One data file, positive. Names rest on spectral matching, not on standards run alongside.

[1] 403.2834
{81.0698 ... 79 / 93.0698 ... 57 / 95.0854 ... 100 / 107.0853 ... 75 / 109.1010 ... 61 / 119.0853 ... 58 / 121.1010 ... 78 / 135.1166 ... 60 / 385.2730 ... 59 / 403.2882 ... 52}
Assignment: Tentative: terpestacin (C25H38O4, [M+H]+), C1(C)=CCC2(C)C(=O)C(=O)C(=C(C)CO)C2CCC(C)C(O)CCC(C)=CCC1, or a close isomer. Observed at 5.7 min.
Peak assignments: 81.0698 = C6H9+; 93.0698 = C7H9+; 95.0854 = C7H11+; 107.0853 = C8H11+; 109.1010 = C8H13+; 119.0853 = C9H11+; 135.1166 = C10H15+; 385.2730 = C25H37O3+ (H2O lost); 403.2882 = C25H39O4+ precursor

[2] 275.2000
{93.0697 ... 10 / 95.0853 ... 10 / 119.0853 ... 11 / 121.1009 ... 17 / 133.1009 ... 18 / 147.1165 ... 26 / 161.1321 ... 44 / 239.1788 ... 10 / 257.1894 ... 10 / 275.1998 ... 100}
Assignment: The ion is C18H27O2+. Class: Fatty Acyls. Observed at 5.7 min.
Peak assignments: 93.0697 = C7H9+; 95.0853 = C7H11+; 119.0853 = C9H11+; 133.1009 = C10H13+; 147.1165 = C11H15+; 161.1321 = C12H17+; 239.1788 = C18H23+ (2 H2O lost); 257.1894 = C18H25O+ (H2O lost); 275.1998 = C18H27O2+ precursor

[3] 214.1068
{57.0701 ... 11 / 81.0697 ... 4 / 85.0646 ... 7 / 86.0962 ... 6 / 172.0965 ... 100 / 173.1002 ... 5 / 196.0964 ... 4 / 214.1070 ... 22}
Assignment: The ion is C10H16NO4+. Observed at 5.8 min.
Peak assignments: 57.0701 = C4H9+; 81.0697 = C6H9+; 85.0646 = C5H9O+; 86.0962 = C5H12N+; 172.0965 = C8H14NO3+ (C2H2O lost); 196.0964 = C10H14NO3+ (H2O lost); 214.1070 = C10H16NO4+ precursor

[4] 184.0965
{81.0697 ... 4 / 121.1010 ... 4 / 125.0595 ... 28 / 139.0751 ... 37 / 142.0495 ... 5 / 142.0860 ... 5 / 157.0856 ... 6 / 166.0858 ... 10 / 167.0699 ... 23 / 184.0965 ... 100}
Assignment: Likely formula C9H13NO3 ([M+H]+, ion C9H14NO3+). Observed at 5.9 min.
Peak assignments: 81.0697 = C6H9+; 125.0595 = C7H9O2+ (C2H5NO lost); 139.0751 = C8H11O2+ (CH3NO lost); 142.0495 = C6H8NO3+ (C3H6 lost); 142.0860 = C7H12NO2+ (C2H2O lost); 157.0856 = C8H13O3+ (HCN lost); 166.0858 = C9H12NO2+ (H2O lost); 167.0699 = C9H11O3+ (NH3 lost); 184.0965 = C9H14NO3+ precursor
Chance of each structure for C9H13NO3 [M+H]+: 3-Aipta, CC(=O)C1=C(O)C(C(C)C)NC1=O 15%; none of these 85%

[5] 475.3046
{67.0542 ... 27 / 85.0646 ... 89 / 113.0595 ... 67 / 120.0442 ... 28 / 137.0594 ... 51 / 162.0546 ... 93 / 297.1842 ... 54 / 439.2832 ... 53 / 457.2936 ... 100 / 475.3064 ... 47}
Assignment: The ion is C28H43O6+. Observed at 5.9 min.
Peak assignments: 67.0542 = C5H7+; 85.0646 = C5H9O+; 113.0595 = C6H9O2+; 137.0594 = C8H9O2+; 297.1842 = C20H25O2+; 439.2832 = C28H39O4+ (2 H2O lost); 457.2936 = C28H41O5+ (H2O lost); 475.3064 = C28H43O6+ precursor

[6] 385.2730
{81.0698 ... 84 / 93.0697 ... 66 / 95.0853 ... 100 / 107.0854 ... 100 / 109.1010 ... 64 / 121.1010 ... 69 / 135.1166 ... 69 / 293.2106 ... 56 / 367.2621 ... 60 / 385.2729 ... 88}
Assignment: terpestacin, C25H38O4, [M+H-H2O]+, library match (level 2). SMILES CC1=CCC2(C)C(=O)C(O)=C(C(C)CO)C2CC=C(C)C(O)CCC(C)=CCC1 Stereochemistry is not determined. Class: Organic oxygen compounds / Organooxygen compounds. Observed at 5.9 min.
Peak assignments: 81.0698 = C6H9+; 93.0697 = C7H9+; 95.0853 = C7H11+; 107.0854 = C8H11+; 109.1010 = C8H13+; 135.1166 = C10H15+; 367.2621 = C25H35O2+ (H2O lost); 385.2729 = C25H37O3+ precursor

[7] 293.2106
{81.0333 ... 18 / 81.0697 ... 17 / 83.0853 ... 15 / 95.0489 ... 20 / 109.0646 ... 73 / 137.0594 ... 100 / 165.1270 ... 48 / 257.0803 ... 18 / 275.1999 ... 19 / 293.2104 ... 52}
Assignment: The ion is C18H29O3+. May be an in-source fragment. Observed at 5.9 min.
Peak assignments: 81.0333 = C5H5O+; 81.0697 = C6H9+; 83.0853 = C6H11+; 95.0489 = C6H7O+; 109.0646 = C7H9O+; 137.0594 = C8H9O2+; 165.1270 = C11H17O+; 275.1999 = C18H27O2+ (H2O lost); 293.2104 = C18H29O3+ precursor

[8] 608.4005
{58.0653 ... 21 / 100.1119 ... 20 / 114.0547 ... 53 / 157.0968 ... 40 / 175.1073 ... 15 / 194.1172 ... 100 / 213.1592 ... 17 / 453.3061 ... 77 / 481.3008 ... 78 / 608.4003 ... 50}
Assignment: The ion is C31H54N5O7+. Class: Peptidomimetics. Observed at 5.9 min.
Peak assignments: 58.0653 = C3H8N+; 100.1119 = C6H14N+; 114.0547 = C5H8NO2+; 157.0968 = C7H13N2O2+; 175.1073 = C7H15N2O3+; 194.1172 = C11H16NO2+; 213.1592 = C11H21N2O2+; 453.3061 = C23H41N4O5+; 481.3008 = C24H41N4O6+; 608.4003 = C31H54N5O7+ precursor

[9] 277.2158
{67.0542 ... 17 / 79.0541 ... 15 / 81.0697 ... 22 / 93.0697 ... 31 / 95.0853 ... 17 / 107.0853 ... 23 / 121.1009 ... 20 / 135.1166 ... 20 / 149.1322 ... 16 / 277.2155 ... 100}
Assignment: The ion is C18H29O2+. Observed at 5.9 min.
Peak assignments: 67.0542 = C5H7+; 79.0541 = C6H7+; 81.0697 = C6H9+; 93.0697 = C7H9+; 95.0853 = C7H11+; 107.0853 = C8H11+; 135.1166 = C10H15+; 149.1322 = C11H17+; 277.2155 = C18H29O2+ precursor

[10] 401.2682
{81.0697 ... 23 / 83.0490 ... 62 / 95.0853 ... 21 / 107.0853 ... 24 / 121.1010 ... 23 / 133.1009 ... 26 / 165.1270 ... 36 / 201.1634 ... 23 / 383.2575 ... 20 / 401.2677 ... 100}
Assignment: Likely formula C25H36O4 ([M+H]+, ion C25H37O4+). Observed at 5.9 min.
Peak assignments: 81.0697 = C6H9+; 83.0490 = C5H7O+; 95.0853 = C7H11+; 107.0853 = C8H11+; 133.1009 = C10H13+; 165.1270 = C11H17O+; 201.1634 = C15H21+; 383.2575 = C25H35O3+ (H2O lost); 401.2677 = C25H37O4+ precursor

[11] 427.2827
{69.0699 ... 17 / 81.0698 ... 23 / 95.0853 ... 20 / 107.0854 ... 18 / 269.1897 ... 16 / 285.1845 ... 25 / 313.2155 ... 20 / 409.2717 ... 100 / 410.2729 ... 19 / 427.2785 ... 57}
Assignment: Not annotated. Observed at 5.9 min.

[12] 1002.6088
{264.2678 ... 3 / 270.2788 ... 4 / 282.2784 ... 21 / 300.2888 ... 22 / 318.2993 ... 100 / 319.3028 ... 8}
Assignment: Unknown. Observed at 6.0 min.

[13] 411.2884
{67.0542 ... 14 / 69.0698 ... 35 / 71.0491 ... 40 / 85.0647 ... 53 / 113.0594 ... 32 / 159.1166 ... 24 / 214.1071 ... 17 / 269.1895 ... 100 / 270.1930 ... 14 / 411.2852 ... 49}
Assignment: The ion is C27H39O3+. Observed at 6.0 min.
Peak assignments: 67.0542 = C5H7+; 69.0698 = C5H9+; 71.0491 = C4H7O+; 85.0647 = C5H9O+; 113.0594 = C6H9O2+; 159.1166 = C12H15+; 269.1895 = C19H25O+; 411.2852 = C27H39O3+ precursor

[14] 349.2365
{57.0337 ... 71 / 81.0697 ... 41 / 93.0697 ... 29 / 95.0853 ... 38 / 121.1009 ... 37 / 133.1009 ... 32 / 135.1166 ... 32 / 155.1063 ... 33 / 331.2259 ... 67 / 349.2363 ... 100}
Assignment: The ion is C21H33O4+. Observed at 6.0 min.
Peak assignments: 57.0337 = C3H5O+; 81.0697 = C6H9+; 93.0697 = C7H9+; 95.0853 = C7H11+; 133.1009 = C10H13+; 135.1166 = C10H15+; 155.1063 = C9H15O2+; 331.2259 = C21H31O3+ (H2O lost); 349.2363 = C21H33O4+ precursor

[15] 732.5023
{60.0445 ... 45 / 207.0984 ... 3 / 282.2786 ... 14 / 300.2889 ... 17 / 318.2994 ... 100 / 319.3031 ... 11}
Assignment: No confident match or formula. Observed at 6.0 min.

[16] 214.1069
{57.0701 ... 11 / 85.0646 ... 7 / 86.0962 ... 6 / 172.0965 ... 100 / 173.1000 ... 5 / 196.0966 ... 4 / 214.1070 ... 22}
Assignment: The ion is C10H16NO4+. Observed at 6.0 min.
Peak assignments: 57.0701 = C4H9+; 85.0646 = C5H9O+; 86.0962 = C5H12N+; 172.0965 = C8H14NO3+ (C2H2O lost); 196.0966 = C10H14NO3+ (H2O lost); 214.1070 = C10H16NO4+ precursor

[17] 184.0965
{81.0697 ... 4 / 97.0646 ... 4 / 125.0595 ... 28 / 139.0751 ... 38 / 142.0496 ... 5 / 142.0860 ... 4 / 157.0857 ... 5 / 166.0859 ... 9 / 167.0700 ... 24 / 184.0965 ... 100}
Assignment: Likely formula C9H13NO3 ([M+H]+, ion C9H14NO3+). Observed at 6.0 min.
Peak assignments: 81.0697 = C6H9+; 97.0646 = C6H9O+ (C3H5NO2 lost); 125.0595 = C7H9O2+ (C2H5NO lost); 139.0751 = C8H11O2+ (CH3NO lost); 142.0496 = C6H8NO3+ (C3H6 lost); 142.0860 = C7H12NO2+ (C2H2O lost); 157.0857 = C8H13O3+ (HCN lost); 166.0859 = C9H12NO2+ (H2O lost); 167.0700 = C9H11O3+ (NH3 lost); 184.0965 = C9H14NO3+ precursor
Chance of each structure for C9H13NO3 [M+H]+: 3-Aipta, CC(=O)C1=C(O)C(C(C)C)NC1=O 15%; none of these 85%

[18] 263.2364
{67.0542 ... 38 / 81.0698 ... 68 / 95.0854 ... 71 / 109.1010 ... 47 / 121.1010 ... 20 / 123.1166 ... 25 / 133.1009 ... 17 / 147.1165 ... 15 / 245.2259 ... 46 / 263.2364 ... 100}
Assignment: The ion is C18H31O+. Class: Fatty Acyls. Observed at 6.1 min.
Peak assignments: 67.0542 = C5H7+; 81.0698 = C6H9+; 95.0854 = C7H11+; 109.1010 = C8H13+; 123.1166 = C9H15+; 133.1009 = C10H13+; 147.1165 = C11H15+; 245.2259 = C18H29+ (H2O lost); 263.2364 = C18H31O+ precursor

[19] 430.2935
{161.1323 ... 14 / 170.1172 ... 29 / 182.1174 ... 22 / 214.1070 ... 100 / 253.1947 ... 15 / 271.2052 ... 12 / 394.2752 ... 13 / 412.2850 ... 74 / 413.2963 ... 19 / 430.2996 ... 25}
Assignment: [M+H]+ of C26H39NO4; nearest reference CCC(C)c1c(O)c(C(=O)C2C3C(C)CC(C)CC3C=CC2C2(C)OC2C)c(O)n1C, or a close isomer. Observed at 6.1 min.
Peak assignments: 161.1323 = C12H17+; 170.1172 = C9H16NO2+; 182.1174 = C10H16NO2+; 214.1070 = C10H16NO4+; 412.2850 = C26H38NO3+ (H2O lost)

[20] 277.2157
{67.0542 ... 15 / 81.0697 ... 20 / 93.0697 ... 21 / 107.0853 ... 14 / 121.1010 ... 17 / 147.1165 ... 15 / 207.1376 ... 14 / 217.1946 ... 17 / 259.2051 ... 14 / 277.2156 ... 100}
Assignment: The ion is C18H29O2+. Class: Fatty Acyls. Observed at 6.1 min.
Peak assignments: 67.0542 = C5H7+; 81.0697 = C6H9+; 93.0697 = C7H9+; 107.0853 = C8H11+; 147.1165 = C11H15+; 207.1376 = C13H19O2+ (C5H10 lost); 217.1946 = C16H25+ (C2H4O2 lost); 259.2051 = C18H27O+ (H2O lost); 277.2156 = C18H29O2+ precursor

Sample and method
Source: Alternaria
Acquired on: Q Exactive
This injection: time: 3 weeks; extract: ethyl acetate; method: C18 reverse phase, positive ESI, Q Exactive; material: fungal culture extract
Project: Chemical and Genetic Fungal Diversity
